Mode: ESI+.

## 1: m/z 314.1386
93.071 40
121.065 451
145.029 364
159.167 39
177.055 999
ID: Ion formula C18H20NO4+; adduct and structure open. Likely class: Phenols. Confidence 1.00. RT 202 s.
Annotated peaks: 121.065 C8H9O+; 145.029 C9H5O2+; 177.055 C10H9O3+

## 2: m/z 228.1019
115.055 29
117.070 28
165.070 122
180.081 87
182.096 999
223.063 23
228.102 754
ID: Ion formula C14H14NO2+; adduct and structure open. Confidence 1.00. RT 203 s.
Annotated peaks: 165.070 C13H9+; 180.081 C13H10N+; 182.096 C13H12N+; 228.102 C14H14NO2+ precursor

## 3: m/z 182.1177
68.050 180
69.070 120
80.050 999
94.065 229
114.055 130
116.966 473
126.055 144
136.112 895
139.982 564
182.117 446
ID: Ion C10H16NO2+, likely [M+H]+ of C10H15NO2; structure open. Likely class: Carboxylic acids and derivatives. Confidence 0.94. RT 203 s.
Structure candidates for C10H15NO2 [M+H]+, most likely first: 0.24 4-methyl-2-(1h-pyrrol-1-yl)pentanoic acid, CC(C)CC(C(=O)O)n1cccc1; 0.06 3-methyl-2-pyrrol-1-ylpentanoic acid, CCC(C)C(C(=O)O)n1cccc1; 0.70 not listed
Annotated peaks: 68.050 C4H6N+; 69.070 C5H9+; 80.050 C5H6N+; 94.065 C6H8N+; 114.055 C5H8NO2+; 126.055 C6H8NO2+; 136.112 C9H14N+; 182.117 C10H16NO2+ precursor

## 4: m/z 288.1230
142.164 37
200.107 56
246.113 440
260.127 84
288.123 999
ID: Ion formula C16H18NO4+; adduct and structure open. Confidence 0.97. RT 204 s.
Annotated peaks: 200.107 C13H14NO+; 246.113 C14H16NO3+; 288.123 C16H18NO4+ precursor

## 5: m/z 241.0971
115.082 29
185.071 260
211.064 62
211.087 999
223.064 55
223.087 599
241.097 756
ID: Ion C14H13N2O2+, likely [M+H]+ of C14H12N2O2; structure open. Confidence 1.00. RT 207 s.
Structure candidates for C14H12N2O2 [M+H]+, most likely first: 0.21 3-hydroxy-1-(9H-pyrido[3,4-b]indol-1-yl)propan-1-one, O=C(CCO)c1nccc2c1[nH]c1ccccc12 (in silico); 0.79 not listed
Annotated peaks: 185.071 C11H9N2O+; 211.087 C13H11N2O+; 223.087 C14H11N2O+; 241.097 C14H13N2O2+ precursor

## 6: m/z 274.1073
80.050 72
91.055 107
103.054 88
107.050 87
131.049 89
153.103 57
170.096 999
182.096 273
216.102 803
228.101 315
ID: Ion C15H16NO4+, likely [M+H]+ of C15H15NO4; structure open. Confidence 0.98. RT 208 s.
Structure candidates for C15H15NO4 [M+H]+, most likely first: 0.13 O=C(CO)c1cccn1C(Cc1ccccc1)C(=O)O (in silico); 0.87 not listed
Annotated peaks: 80.050 C5H6N+; 91.055 C7H7+; 103.054 C8H7+; 107.050 C7H7O+; 131.049 C9H7O+; 170.096 C12H12N+; 182.096 C13H12N+; 216.102 C13H14NO2+

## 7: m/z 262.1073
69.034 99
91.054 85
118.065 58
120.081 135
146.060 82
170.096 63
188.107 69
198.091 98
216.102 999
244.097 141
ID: Ion formula C14H16NO4+; adduct and structure open. Likely class: Carboxylic acids and derivatives. Confidence 1.00. RT 208 s.
Structure candidates for C14H15NO4 [M+H]+, most likely first: 0.24 CC1CC(=O)N(C(Cc2ccccc2)C(=O)O)C1=O; 0.76 not listed
Annotated peaks: 69.034 C4H5O+; 91.054 C7H7+; 118.065 C8H8N+; 120.081 C8H10N+; 146.060 C9H8NO+; 170.096 C12H12N+; 188.107 C12H14NO+; 198.091 C13H12NO+; 216.102 C13H14NO2+; 244.097 C14H14NO3+

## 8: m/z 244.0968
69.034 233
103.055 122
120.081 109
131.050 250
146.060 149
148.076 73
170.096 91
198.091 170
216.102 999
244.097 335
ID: Ion formula C14H14NO3+; adduct and structure open. Confidence 1.00. RT 209 s.
Annotated peaks: 69.034 C4H5O+; 103.055 C8H7+; 120.081 C8H10N+; 131.050 C9H7O+; 146.060 C9H8NO+; 148.076 C9H10NO+; 170.096 C12H12N+; 198.091 C13H12NO+; 216.102 C13H14NO2+; 244.097 C14H14NO3+ precursor

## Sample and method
Organisms in the study include: Botrytis cinerea, Bacillus subtilis
Instrument: Q Exactive HF
Preparation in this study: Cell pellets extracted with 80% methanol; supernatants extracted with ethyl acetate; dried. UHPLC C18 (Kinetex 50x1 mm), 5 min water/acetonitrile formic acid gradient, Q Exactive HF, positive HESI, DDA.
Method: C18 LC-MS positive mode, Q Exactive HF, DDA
Data set: Botrytis-Bacillus - Interaction
